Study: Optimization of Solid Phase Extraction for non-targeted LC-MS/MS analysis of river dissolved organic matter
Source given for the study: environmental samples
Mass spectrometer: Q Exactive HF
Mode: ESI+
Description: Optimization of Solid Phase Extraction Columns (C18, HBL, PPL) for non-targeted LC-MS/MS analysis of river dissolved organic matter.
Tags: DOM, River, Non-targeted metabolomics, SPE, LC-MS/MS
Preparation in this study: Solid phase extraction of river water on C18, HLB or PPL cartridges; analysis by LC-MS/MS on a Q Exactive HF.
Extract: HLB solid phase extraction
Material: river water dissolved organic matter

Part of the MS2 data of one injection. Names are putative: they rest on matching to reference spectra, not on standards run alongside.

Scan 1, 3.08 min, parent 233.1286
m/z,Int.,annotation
233.1292,81.0,C13H17N2O2+ (precursor)
215.1182,100.0,C13H15N2O+ (H2O lost)
215.0816,6.9,
187.1239,17.5,C12H15N2+ (CH2O2 lost)
187.0869,6.8,C11H11N2O+ (C2H6O lost)
173.0953,3.8,
160.0998,3.3,
159.1170,3.4,
145.1015,5.2,C11H13+ (C2H4N2O2 lost)
141.0663,10.6,C6H9N2O2+ (C7H8 lost)
133.1014,2.1,
125.0712,3.1,
97.0765,5.7,C5H9N2+
83.0609,4.0,C4H7N2+
56.0502,6.8,C3H6N+
ID: Ion C13H17N2O2+, likely [M+H]+ of C13H16N2O2; structure open.

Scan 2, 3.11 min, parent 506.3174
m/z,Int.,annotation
303.3387,2.2,
189.1118,6.2,C9H17O4+
177.1116,6.9,C8H17O4+
145.0861,10.1,C7H13O3+
133.0860,85.9,C6H13O3+
101.0602,13.4,C5H9O2+
89.0602,100.0,C4H9O2+
87.0445,12.9,C4H7O2+
74.0969,3.4,
59.0497,4.0,
57.0342,5.9,C3H5O+
ID: Ion C21H48NO12+, likely [M+NH4]+ of C21H44O12; structure open.
Ranked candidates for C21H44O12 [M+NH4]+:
- OCCOCCOCCOCCOCCOCC(O)COCCOCCOCCOCCO (in silico) 6%
- OCCOCCOCCOCCOCCOCCOCC(O)COCCOCCOCCO (in silico) 6%
- other 88%

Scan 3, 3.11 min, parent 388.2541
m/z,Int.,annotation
220.2309,10.5,
196.1076,7.5,
177.1108,7.3,
133.0861,43.0,C6H13O3+
106.9889,4.3,
96.0711,4.7,
89.0602,100.0,C4H9O2+
87.0444,9.4,C4H7O2+
74.0971,24.0,
69.0341,6.5,C4H5O+
ID: Ion formula C16H38NO9+; adduct and structure open. Likely class: Organooxygen compounds.

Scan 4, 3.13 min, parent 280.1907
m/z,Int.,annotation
280.1924,25.2,C16H26NO3+ (precursor)
219.1389,2.9,
201.1278,3.6,
165.0710,3.1,
164.1066,5.4,C10H14NO+
149.0961,37.2,C10H13O+
133.0641,2.2,
121.0650,19.6,C8H9O+
107.0495,100.0,C7H7O+
99.0807,4.5,C6H11O+
62.0608,3.2,
ID: Ion formula C16H26NO3+; adduct and structure open.

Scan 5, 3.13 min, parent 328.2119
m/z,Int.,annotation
328.2109,20.3,C17H30NO5+ (precursor)
303.3339,3.8,
266.1753,26.7,C15H24NO3+ (C2H6O2 lost)
222.1491,57.8,C13H20NO2+
222.1270,5.1,
209.0322,3.8,
160.1122,100.0,C11H14N+
158.0962,5.6,C11H12N+
145.0887,10.9,C10H11N+•
134.0966,14.4,C9H12N+
133.0863,5.4,
132.0809,5.5,C9H10N+
131.0734,3.7,
118.0656,4.9,C8H8N+
89.0602,14.8,
74.0968,8.9,C4H12N+
72.0814,19.1,C4H10N+
59.0499,4.3,C3H7O+
ID: Ion formula C17H30NO5+; adduct and structure open. Likely class: Benzene and substituted derivatives.

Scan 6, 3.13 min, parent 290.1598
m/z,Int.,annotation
255.1218,3.4,
227.1279,14.5,C12H19O4+ (CH5NO2 lost)
185.1171,6.8,C10H17O3+
169.0860,100.0,C9H13O3+
168.1020,28.9,C9H14NO2+
167.1068,16.2,C10H15O2+
157.1223,5.8,C9H17O2+
139.1120,21.0,C9H15O+
127.0756,33.0,C7H11O2+
123.1168,6.1,C9H15+
123.0809,9.0,C8H11O+
121.1014,14.4,C9H13+
111.0445,15.8,C6H7O2+
109.0653,24.4,C7H9O+
105.0335,7.6,C7H5O+
101.0602,27.4,C5H9O2+
82.0652,3.8,
59.0497,4.7,C3H7O+
ID: Ion formula C13H24NO6+; adduct and structure open.

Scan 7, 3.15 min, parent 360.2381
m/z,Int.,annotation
355.0574,4.3,
332.9594,3.9,
138.1277,18.2,C9H16N+
74.0970,100.0,C4H12N+
61.8946,3.1,
57.0706,7.1,C4H9+
ID: Ion formula C18H34NO6+; adduct and structure open.

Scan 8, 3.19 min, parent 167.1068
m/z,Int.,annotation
167.1062,23.3,C10H15O2+ (precursor)
149.0963,25.0,C10H13O+ (H2O lost)
149.0594,12.8,
139.1121,11.3,C9H15O+ (CO lost)
139.0752,9.8,C8H11O2+ (C2H4 lost)
125.0959,12.0,C8H13O+ (C2H2O lost)
123.0809,27.9,C8H11O+ (C2H4O lost)
121.1014,100.0,C9H13+ (CH2O2 lost)
121.0650,32.0,C8H9O+ (C2H6O lost)
111.0443,10.1,C6H7O2+ (C4H8 lost)
109.0648,21.0,C7H9O+ (C3H6O lost)
107.0859,71.5,C8H11+ (C2H4O2 lost)
107.0494,10.3,C7H7O+ (C3H8O lost)
95.0858,16.3,C7H11+ (C3H4O2 lost)
93.0703,32.3,C7H9+ (C3H6O2 lost)
84.9600,12.9,
81.0704,13.0,C6H9+ (C4H6O2 lost)
79.0547,19.3,C6H7+ (C4H8O2 lost)
ID: Ion formula C10H15O2+; adduct and structure open. May be an in-source fragment of 6.

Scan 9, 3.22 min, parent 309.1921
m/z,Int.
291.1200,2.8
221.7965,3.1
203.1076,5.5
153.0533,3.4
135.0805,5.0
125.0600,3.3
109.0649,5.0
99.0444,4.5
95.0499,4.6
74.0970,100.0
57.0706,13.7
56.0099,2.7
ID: Not annotated.

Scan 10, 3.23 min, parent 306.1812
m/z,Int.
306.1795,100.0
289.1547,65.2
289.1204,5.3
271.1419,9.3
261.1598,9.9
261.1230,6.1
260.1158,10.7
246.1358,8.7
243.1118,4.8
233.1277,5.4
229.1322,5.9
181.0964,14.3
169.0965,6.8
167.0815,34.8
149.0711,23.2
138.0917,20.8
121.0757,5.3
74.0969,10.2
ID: Unknown.

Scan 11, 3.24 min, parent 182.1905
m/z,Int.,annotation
182.1904,100.0,C12H24N+ (precursor)
164.1062,0.9,
164.0702,0.6,
159.9679,0.7,
156.9972,0.6,
155.9744,0.9,
154.1230,0.8,
139.9818,2.9,
131.9749,0.8,
124.0758,0.6,
116.9662,2.6,
113.9639,1.1,
100.1125,22.9,C6H14N+ (C6H10 lost)
83.0861,19.1,C6H11+ (C6H13N lost)
55.0549,5.7,C4H7+
ID: Ion formula C12H24N+; adduct and structure open.

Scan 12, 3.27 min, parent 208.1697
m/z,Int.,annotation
208.1697,85.2,C13H22NO+ (precursor)
203.9378,5.0,
190.0860,5.7,
184.9697,6.5,
162.0655,11.6,
139.8259,3.9,
135.0803,24.0,C9H11O+ (C4H11N lost)
121.0650,83.3,C8H9O+ (C5H13N lost)
120.0449,7.0,
107.0495,100.0,C7H7O+
78.0965,3.7,
74.0798,4.0,
ID: Ion formula C13H22NO+; adduct and structure open. Likely class: Benzene and substituted derivatives.

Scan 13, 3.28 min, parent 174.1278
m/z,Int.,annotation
174.1278,100.0,C12H16N+ (precursor)
159.1044,8.4,C11H13N+•
159.0679,14.8,
146.0600,6.0,
145.0891,4.2,C10H11N+•
144.0806,3.5,C10H10N+ (C2H6 lost)
143.0736,3.1,
142.0649,3.2,
132.0810,24.0,C9H10N+ (C3H6 lost)
131.0730,7.3,C9H9N+•
130.1219,2.9,
130.0652,3.4,C9H8N+ (C3H8 lost)
118.1228,4.1,
118.0653,8.6,C8H8N+ (C4H8 lost)
112.0926,2.3,
106.0648,3.5,C7H8N+ (C5H8 lost)
100.1122,2.6,
57.0704,3.4,C4H9+
ID: Ion C12H16N+, likely [M+H]+ of C12H15N; structure open.
Ranked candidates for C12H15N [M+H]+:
- 2,2,4-Trimethyl-1,2-dihydroquinoline, CC1=CC(C)(C)Nc2ccccc21 19%
- 2,7b-dimethyl-1,1a,2,3-tetrahydrocyclopropa[c]quinoline, CC1Nc2ccccc2C2(C)CC12 4%
- other 77%

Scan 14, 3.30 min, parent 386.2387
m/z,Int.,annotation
351.2025,4.6,C16H31O8+ (H2O + NH3 lost)
351.1499,2.8,
273.1128,3.1,
266.9492,2.3,
242.8079,2.9,
219.9710,8.2,
187.9451,3.0,
177.1123,11.0,C8H17O4+
175.0966,2.5,
133.0860,35.8,C6H13O3+
131.0699,3.4,
113.0600,52.6,C6H9O2+
96.1303,2.5,
95.0493,2.3,
89.0602,100.0,C4H9O2+
87.0446,20.9,C4H7O2+
74.0970,21.9,
69.0341,4.2,C4H5O+
ID: Ion formula C16H36NO9+; adduct and structure open.

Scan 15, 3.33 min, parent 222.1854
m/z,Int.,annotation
222.1853,100.0,C14H24NO+ (precursor)
218.8076,2.2,
135.0806,15.3,C9H11O+ (C5H13N lost)
121.0650,37.9,C8H9O+
119.0856,1.1,
107.0495,50.0,C7H7O+
83.0859,1.4,
ID: Ion formula C14H24NO+; adduct and structure open. Likely class: Benzene and substituted derivatives.

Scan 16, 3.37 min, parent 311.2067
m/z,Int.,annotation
294.1226,13.3,
187.1332,6.4,
149.0613,5.9,
143.1067,17.7,C8H15O2+
133.0859,19.3,C6H13O3+
130.0656,9.4,
107.0707,14.2,C4H11O3+
107.0496,7.8,C7H7O+
99.0809,77.9,C6H11O+
89.0603,100.0,C4H9O2+
87.0447,30.9,C4H7O2+
83.0859,6.0,C6H11+
81.0706,41.4,C6H9+
73.0290,15.2,C3H5O2+
71.0497,11.4,C4H7O+
69.0705,20.8,C5H9+
59.0499,10.7,C3H7O+
57.0341,7.8,C3H5O+
ID: Ion C14H31O7+, likely [M+H]+ of C14H30O7; structure open.
Ranked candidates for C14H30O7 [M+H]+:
- CCC(CO)(COCCO)COCCOCCOCCO (in silico) 16%
- CCC(CO)(CO)COCCOCCOCCOCCO 7%
- other 77%

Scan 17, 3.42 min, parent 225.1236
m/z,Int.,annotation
225.1249,15.4,C11H17N2O3+ (precursor)
222.2410,3.2,
179.1060,2.3,
140.0707,6.6,C7H10NO2+ (C4H7NO lost)
128.0708,38.1,C6H10NO2+ (C5H7NO lost)
123.0808,2.1,
110.0604,100.0,C6H8NO+
100.0762,2.2,
99.0445,2.3,
86.0606,3.1,
82.0658,2.2,
69.0343,3.0,
68.0502,26.9,C4H6N+
ID: Ion C11H17N2O3+, likely [M+H]+ of C11H16N2O3; structure open.

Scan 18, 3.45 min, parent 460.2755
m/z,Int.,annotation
161.0806,4.4,C7H13O4+
135.1011,2.4,
133.0858,7.4,C6H13O3+
117.0551,17.1,C5H9O3+
103.0393,5.1,C4H7O3+
99.0445,100.0,C5H7O2+
89.0603,16.8,C4H9O2+
87.0446,3.8,
74.0971,30.0,
73.0290,17.0,C3H5O2+
55.0184,7.4,C3H3O+
ID: Ion formula C19H42NO11+; adduct and structure open.

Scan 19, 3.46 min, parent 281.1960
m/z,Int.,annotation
266.9988,6.8,
147.1019,4.5,C7H15O3+
107.0709,2.5,
103.0758,2.4,
91.0578,2.4,
89.0602,100.0,C4H9O2+
87.0447,5.4,C4H7O2+
85.0654,2.2,
73.0474,3.2,
59.0499,33.7,C3H7O+
57.0343,2.0,
ID: Ion C13H29O6+, likely [M+H]+ of C13H28O6; structure open. Likely class: Organooxygen compounds.
Ranked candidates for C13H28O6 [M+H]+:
- CC(O)COC(C)COC(C)COCCOCCO (in silico) 6%
- CC(CO)OCC(C)OCC(C)OCCOCCO (in silico) 6%
- OCCCOCCCOCCCOCCOCCO (in silico) 3%
- other 85%

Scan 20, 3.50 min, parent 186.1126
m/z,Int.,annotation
186.1123,24.1,C9H16NO3+ (precursor)
126.0915,100.0,C7H12NO+ (C2H4O2 lost)
83.0860,17.4,C6H11+
69.0341,2.6,
55.0550,4.5,C4H7+
ID: Ion formula C9H16NO3+; adduct and structure open.

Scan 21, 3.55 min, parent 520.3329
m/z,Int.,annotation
177.1120,8.6,C8H17O4+ (piece *CCOCCOCCOCCO)
133.0859,47.9,C6H13O3+ (piece *CCOCCOCCO)
131.0700,2.1,C6H11O3+
107.0703,2.3,
89.0601,100.0,C4H9O2+ (piece *CCOCCO)
87.0444,11.2,C4H7O2+
ID: [M+NH4]+ of undecaethylene glycol (C22H46O12); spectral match. OCCOCCOCCOCCOCCOCCOCCOCCOCCOCCOCCO No standard was run, so an isomer is possible. Class: Organic oxygen compounds / Organooxygen compounds.

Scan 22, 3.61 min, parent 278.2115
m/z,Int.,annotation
278.2114,50.6,C17H28NO2+ (precursor)
218.8996,5.2,
186.1491,20.6,C10H20NO2+ (C7H8 lost)
162.0922,2.0,
158.1177,11.7,C8H16NO2+
119.0858,100.0,C9H11+
117.0702,2.3,
91.0547,53.1,C7H7+
74.0971,47.0,C4H12N+
58.0658,16.0,C3H8N+
57.0705,4.5,C4H9+
ID: Ion formula C17H28NO2+; adduct and structure open.
Ranked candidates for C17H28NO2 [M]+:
- C[N+](C)(CCCCCCCC(=O)O)Cc1ccccc1 (in silico) 17%
- other 83%

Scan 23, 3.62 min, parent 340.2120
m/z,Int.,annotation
340.2135,100.0,C18H30NO5+ (precursor)
267.7759,3.4,
263.9355,3.2,
205.9375,3.5,
155.1065,8.9,C9H15O2+
140.1069,34.5,C8H14NO+
122.0967,43.2,C8H12N+
103.0394,68.0,C4H7O3+
99.0443,3.6,C5H7O2+
74.0970,16.2,C4H12N+
59.0497,7.2,C3H7O+
ID: Ion formula C18H30NO5+; adduct and structure open.

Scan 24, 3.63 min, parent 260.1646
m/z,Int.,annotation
260.1645,25.1,C16H22NO2+ (precursor)
247.7568,2.7,
155.0856,100.0,C12H11+
91.0546,3.4,
79.0548,2.9,
ID: Ion formula C16H22NO2+; adduct and structure open.

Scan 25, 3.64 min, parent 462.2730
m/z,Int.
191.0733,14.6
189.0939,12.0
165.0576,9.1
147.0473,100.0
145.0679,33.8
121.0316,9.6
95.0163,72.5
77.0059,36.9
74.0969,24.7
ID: Unknown.

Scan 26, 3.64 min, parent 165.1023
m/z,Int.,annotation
165.1038,8.8,C9H13N2O+ (precursor)
147.0800,2.6,
141.9791,6.2,
137.0958,2.1,
137.0792,7.8,
137.0598,2.8,
123.0918,12.0,C7H11N2+ (C2H2O lost)
123.0806,3.4,
119.0855,3.7,
118.9630,2.3,
108.0685,7.4,
93.0578,100.0,C6H7N+•
92.0500,15.1,C6H6N+ (C3H7NO lost)
91.0546,2.3,
ID: Ion C9H13N2O+, likely [M+H]+ of C9H12N2O; structure open. Likely class: Benzene and substituted derivatives.
Ranked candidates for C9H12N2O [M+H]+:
- N-methyl-N'-phenylacetohydrazide, CC(=O)N(C)Nc1ccccc1 47%
- other 53%

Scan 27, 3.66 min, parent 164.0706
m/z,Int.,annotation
164.0703,22.1,C9H10NO2+ (precursor)
147.0509,3.7,
146.0432,9.8,
140.9821,10.4,
140.0704,3.4,
139.9820,4.3,
136.0757,100.0,C8H10NO+ (CO lost)
117.9659,2.6,
116.9660,2.8,
93.0702,3.1,
91.0545,3.7,
81.9454,4.2,
55.9350,5.1,
ID: Ion formula C9H10NO2+; adduct and structure open.

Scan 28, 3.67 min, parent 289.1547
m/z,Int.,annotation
289.1552,20.0,C16H21N2O3+ (precursor)
271.1488,6.9,
258.1359,6.5,
243.1032,6.8,
219.0224,13.4,
218.9989,7.1,
215.1054,7.7,
174.0916,50.3,C11H12NO+
171.0919,6.5,C11H11N2+
159.0674,9.1,
157.1015,8.4,C12H13+
144.0811,6.8,C10H10N+
143.0730,100.0,C10H9N+•
142.0652,11.4,C10H8N+
116.0709,94.2,C5H10NO2+
98.0606,63.5,C5H8NO+
87.0447,14.1,C4H7O2+
70.0657,12.6,C4H8N+
ID: Ion C16H21N2O3+, likely [M+H]+ of C16H20N2O3; structure open.

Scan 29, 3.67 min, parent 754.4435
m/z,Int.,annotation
243.1229,22.8,C12H19O5+
137.0595,10.4,C8H9O2+
133.0860,56.2,C6H13O3+
111.0442,15.1,C6H7O2+
99.0443,5.0,C5H7O2+
95.0497,17.1,C6H7O+
89.0603,100.0,C4H9O2+
87.0446,18.3,C4H7O2+
81.0340,5.6,C5H5O+
73.0290,11.5,C3H5O2+
ID: Ion C32H68NO18+, likely [2M+NH4]+ of C16H32O9; structure open. Likely class: Carboxylic acids and derivatives. This ion alone may not settle the call.
